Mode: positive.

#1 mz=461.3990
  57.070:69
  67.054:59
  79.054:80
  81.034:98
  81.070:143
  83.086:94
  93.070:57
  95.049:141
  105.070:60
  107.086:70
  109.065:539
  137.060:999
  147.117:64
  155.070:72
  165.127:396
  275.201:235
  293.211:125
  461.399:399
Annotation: Ion formula probably C30H53O3+. RT = 582 s.
Peak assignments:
- 57.070 C4H9+
- 67.054 C5H7+
- 79.054 C6H7+
- 81.034 C5H5O+
- 81.070 C6H9+
- 83.086 C6H11+
- 93.070 C7H9+
- 95.049 C6H7O+
- 105.070 C8H9+
- 107.086 C8H11+
- 109.065 C7H9O+
- 137.060 C8H9O2+
- 147.117 C11H15+
- 155.070 C8H11O3+
- 165.127 C11H17O+
- 275.201 C18H27O2+ (C12H26O lost)
- 293.211 C18H29O3+ (C12H24 lost)
- 461.399 C30H53O3+ (precursor)

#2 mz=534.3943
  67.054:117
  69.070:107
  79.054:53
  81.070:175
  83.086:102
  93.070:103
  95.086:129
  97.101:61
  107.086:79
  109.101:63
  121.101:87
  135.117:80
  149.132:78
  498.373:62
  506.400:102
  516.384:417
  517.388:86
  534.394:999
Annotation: The ion is C35H52NO3+. RT = 589 s.
Peak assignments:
- 67.054 C5H7+
- 69.070 C5H9+
- 79.054 C6H7+
- 81.070 C6H9+
- 83.086 C6H11+
- 93.070 C7H9+
- 95.086 C7H11+
- 97.101 C7H13+
- 107.086 C8H11+
- 109.101 C8H13+
- 135.117 C10H15+
- 149.132 C11H17+
- 498.373 C35H48NO+ (2 H2O lost)
- 506.400 C34H52NO2+ (CO lost)
- 516.384 C35H50NO2+ (H2O lost)
- 534.394 C35H52NO3+ (precursor)

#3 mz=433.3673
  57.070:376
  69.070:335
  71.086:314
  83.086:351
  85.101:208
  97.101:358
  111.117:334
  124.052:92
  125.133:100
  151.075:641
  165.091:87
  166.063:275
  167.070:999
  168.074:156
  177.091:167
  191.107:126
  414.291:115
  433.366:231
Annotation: Level 3: related to the [M+H]+ ion of delta-Tocopherol, Cc1cc(O)cc2c1OC(C)(CCCC(C)CCCC(C)CCCC(C)C)CC2, with +CH2O (+30.0106 Da). Formula C28H48O3, [M+H]+. The link is tentative. RT = 617 s.
Peak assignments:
- 57.070 C4H9+
- 69.070 C5H9+
- 71.086 C5H11+
- 83.086 C6H11+
- 85.101 C6H13+
- 97.101 C7H13+
- 111.117 C8H15+
- 151.075 C9H11O2+
- 165.091 C10H13O2+
- 166.063 C9H10O3+•
- 167.070 C9H11O3+
- 177.091 C11H13O2+
- 191.107 C12H15O2+
- 433.366 C28H49O3+ (precursor)

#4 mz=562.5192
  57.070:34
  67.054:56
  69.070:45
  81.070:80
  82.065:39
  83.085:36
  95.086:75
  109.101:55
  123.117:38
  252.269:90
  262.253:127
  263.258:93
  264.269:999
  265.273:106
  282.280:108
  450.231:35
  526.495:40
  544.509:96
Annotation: Head-group and chain ions give ceramide: Cer 18:1;O2/18:2, C36H67NO3, [M+H]+. RT = 624 s.
Peak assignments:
- 67.054 C5H7+
- 69.070 C5H9+
- 81.070 C6H9+
- 95.086 C7H11+
- 109.101 C8H13+
- 252.269 C17H34N+
- 262.253 C18H32N+
- 264.269 C18H34N+
- 282.280 C18H36NO+
- 544.509 C36H66NO2+ (H2O lost)

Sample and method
Organism: Alternaria
Mass spectrometer: Q Exactive
Study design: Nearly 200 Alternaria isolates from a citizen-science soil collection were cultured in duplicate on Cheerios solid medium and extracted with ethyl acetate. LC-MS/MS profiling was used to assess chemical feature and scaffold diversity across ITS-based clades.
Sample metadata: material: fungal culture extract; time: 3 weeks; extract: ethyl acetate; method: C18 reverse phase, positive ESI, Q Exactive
Project: Chemical and Genetic Fungal Diversity
